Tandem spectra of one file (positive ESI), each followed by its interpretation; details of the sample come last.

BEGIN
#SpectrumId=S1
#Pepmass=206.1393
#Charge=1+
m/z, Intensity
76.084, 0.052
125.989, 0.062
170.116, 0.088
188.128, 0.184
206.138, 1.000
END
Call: Composition C9H20NO4+; not identified further. Confidence 0.92. Retention 1.8 min.
Peak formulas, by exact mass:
  170.116 C9H16NO2+
  188.128 C9H18NO3+
  206.138 C9H20NO4+ (precursor)

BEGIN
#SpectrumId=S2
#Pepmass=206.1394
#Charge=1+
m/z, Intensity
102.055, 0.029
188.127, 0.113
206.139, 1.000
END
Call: Likely formula C9H19NO4 ([M+H]+, ion C9H20NO4+). Confidence 0.92. Retention 2.6 min.
Peak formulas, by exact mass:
  102.055 C4H8NO2+
  188.127 C9H18NO3+
  206.139 C9H20NO4+ (precursor)

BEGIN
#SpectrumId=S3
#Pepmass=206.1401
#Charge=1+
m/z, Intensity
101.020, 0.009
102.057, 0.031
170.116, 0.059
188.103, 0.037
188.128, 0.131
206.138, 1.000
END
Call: Likely formula C9H19NO4 ([M+H]+, ion C9H20NO4+). Confidence 0.98. Retention 2.9 min.
Ranked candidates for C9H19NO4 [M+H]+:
  Dexpanthenol, CC(C)(CO)C(O)C(=O)NCCCO 30%
  CC(NCCCCCC(=O)O)C(O)O 19%
  CCCC(O)C1NC(CO)C(O)C1O 10%
  6-(2,3-dihydroxypropylamino)hexanoic acid, O=C(O)CCCCCNCC(O)CO 3%
  something else 38%
Peak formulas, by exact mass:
  170.116 C9H16NO2+
  188.128 C9H18NO3+
  206.138 C9H20NO4+ (precursor)

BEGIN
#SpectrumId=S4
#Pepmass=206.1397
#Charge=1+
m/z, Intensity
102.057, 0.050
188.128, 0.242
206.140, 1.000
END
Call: Likely formula C9H19NO4 ([M+H]+, ion C9H20NO4+). Confidence 0.92. Retention 3.4 min.
Peak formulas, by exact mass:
  102.057 C4H8NO2+
  188.128 C9H18NO3+
  206.140 C9H20NO4+ (precursor)

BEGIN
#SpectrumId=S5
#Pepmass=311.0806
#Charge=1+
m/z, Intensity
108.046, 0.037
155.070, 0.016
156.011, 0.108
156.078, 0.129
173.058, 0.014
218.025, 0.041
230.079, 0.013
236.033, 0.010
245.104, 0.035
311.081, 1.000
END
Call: Level 2: Sulfadimethoxine | C12H14N4O4S | [M+H]+ | COc1cc(NS(=O)(=O)c2ccc(N)cc2)nc(OC)n1. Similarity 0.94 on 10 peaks. Retention 3.4 min.
Peak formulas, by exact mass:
  108.046 C6H6NO+
  155.070 C8H11O3+
  156.011 C6H6NO2S+
  156.078 C6H10N3O2+
  245.104 C12H13N4O2+
  311.081 C12H15N4O4S+ (precursor)

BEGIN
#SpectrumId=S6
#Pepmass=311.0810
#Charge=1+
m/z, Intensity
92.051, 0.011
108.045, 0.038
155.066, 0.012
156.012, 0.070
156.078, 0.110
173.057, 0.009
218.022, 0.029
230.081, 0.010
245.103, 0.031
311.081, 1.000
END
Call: Neutral formula C12H14N4O4S ([M+H]+); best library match Sulfadimethoxine, SMILES COc1cc(NS(=O)(=O)c2ccc(N)cc2)nc(OC)n1. Compound class: Benzenoids > Benzene and substituted derivatives. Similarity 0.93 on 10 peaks. Retention 3.4 min.
Peak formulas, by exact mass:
  108.045 C6H6NO+
  156.012 C6H6NO2S+
  156.078 C6H10N3O2+
  173.057 C6H9N2O4+
  218.022 C6H8N3O4S+
  245.103 C12H13N4O2+
  311.081 C12H15N4O4S+ (precursor)

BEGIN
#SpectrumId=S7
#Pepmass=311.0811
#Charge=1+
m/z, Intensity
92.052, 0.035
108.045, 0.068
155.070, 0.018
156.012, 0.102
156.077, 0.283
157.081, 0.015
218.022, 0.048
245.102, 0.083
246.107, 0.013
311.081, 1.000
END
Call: Putatively Sulfadimethoxine (C12H14N4O4S, [M+H]+): c1(OC)cc(NS(=O)(=O)c2ccc(N)cc2)nc(OC)n1. Class: Benzenoids > Benzene and substituted derivatives. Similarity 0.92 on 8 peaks. Retention 3.5 min.
Peak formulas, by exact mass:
  92.052 C3H10NS+
  108.045 C6H6NO+
  155.070 C8H11O3+
  156.012 C6H6NO2S+
  156.077 C6H10N3O2+
  245.102 C12H13N4O2+
  311.081 C12H15N4O4S+ (precursor)

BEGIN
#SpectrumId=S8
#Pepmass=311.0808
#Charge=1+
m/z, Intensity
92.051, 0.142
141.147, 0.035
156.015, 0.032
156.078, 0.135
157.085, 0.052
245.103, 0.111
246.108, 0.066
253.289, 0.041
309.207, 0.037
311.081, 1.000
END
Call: Sulfadimethoxine, COc1cc(NS(=O)(=O)c2ccc(N)cc2)nc(OC)n1 or a close isomer (C12H14N4O4S, [M+H]+). Class: Benzene and substituted derivatives. Confidence 0.95. Retention 3.5 min.
Ranked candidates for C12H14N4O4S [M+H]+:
  Sulfadimethoxine, COc1cc(NS(=O)(=O)c2ccc(N)cc2)nc(OC)n1 43%
  sulphamoprine, COc1cc(OC)nc(NS(=O)(=O)c2ccc(N)cc2)n1 10%
  COc1cc(NS(=O)(=O)c2ccc(N)cc2)nc(CO)n1 (in silico) 8%
  Sulfadoxine, COc1ncnc(NS(=O)(=O)c2ccc(N)cc2)c1OC 7%
  something else 32%
Peak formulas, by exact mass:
  92.051 C3H10NS+
  157.085 C8H13O3+
  245.103 C12H13N4O2+
  311.081 C12H15N4O4S+ (precursor)

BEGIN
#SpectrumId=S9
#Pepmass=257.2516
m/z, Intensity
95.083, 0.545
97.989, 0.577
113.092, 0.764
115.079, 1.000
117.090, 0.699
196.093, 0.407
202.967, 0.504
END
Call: Unknown. Retention 4.0 min.

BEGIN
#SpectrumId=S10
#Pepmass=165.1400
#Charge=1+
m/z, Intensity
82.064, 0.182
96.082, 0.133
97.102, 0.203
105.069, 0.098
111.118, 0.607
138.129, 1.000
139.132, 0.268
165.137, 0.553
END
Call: Likely formula C10H16N2 ([M+H]+, ion C10H17N2+). Confidence 0.94. Retention 4.3 min.
Ranked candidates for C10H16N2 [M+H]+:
  2,5-diisocyano-2,5-dimethylhexane, [C-]#[N+]C(C)(C)CCC(C)(C)[N+]#[C-] 30%
  1,8-diisocyanooctane, [C-]#[N+]CCCCCCCC[N+]#[C-] 15%
  2,2,5,5-tetramethylhexanedinitrile, CC(C)(C#N)CCC(C)(C)C#N 11%
  2,5-diisocyano-2,4-dimethylhexane, [C-]#[N+]C(C)C(C)CC(C)(C)[N+]#[C-] 5%
  something else 39%
Peak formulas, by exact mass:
  82.064 C5H8N+
  96.082 C6H10N+
  97.102 C7H13+
  105.069 C8H9+
  111.118 C8H15+
  138.129 C9H16N+
  165.137 C10H17N2+ (precursor)

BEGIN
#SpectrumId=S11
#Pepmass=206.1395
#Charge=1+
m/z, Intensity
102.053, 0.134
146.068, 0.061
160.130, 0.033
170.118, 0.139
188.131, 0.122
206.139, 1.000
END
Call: Likely formula C9H19NO4 ([M+H]+, ion C9H20NO4+). Class: Carboxylic acids and derivatives. Confidence 0.97. Retention 4.9 min.
Ranked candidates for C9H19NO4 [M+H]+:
  Dexpanthenol, CC(C)(CO)C(O)C(=O)NCCCO 12%
  CC(O)C(NCCCCCO)C(=O)O (in silico) 3%
  CC(O)CC(C)NC(C(=O)O)C(C)O (in silico) 3%
  something else 82%
Peak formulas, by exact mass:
  102.053 C4H8NO2+
  170.118 C9H16NO2+
  206.139 C9H20NO4+ (precursor)

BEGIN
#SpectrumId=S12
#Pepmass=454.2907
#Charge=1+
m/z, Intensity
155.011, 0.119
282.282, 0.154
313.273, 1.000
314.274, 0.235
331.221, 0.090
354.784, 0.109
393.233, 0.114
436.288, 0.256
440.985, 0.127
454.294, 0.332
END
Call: lysophosphatidylethanolamine; LPE 16:0; C21H44NO7P; [M+H]+. Retention 5.8 min.
Peak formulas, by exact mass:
  313.273 C19H37O3+
  454.294 C21H45NO7P+ (precursor)

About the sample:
MS platform: maXis
Preparation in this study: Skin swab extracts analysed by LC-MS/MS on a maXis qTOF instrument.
Material: Aveeno body product (lotion)
Run type: standard
Title: skin swabs
Repository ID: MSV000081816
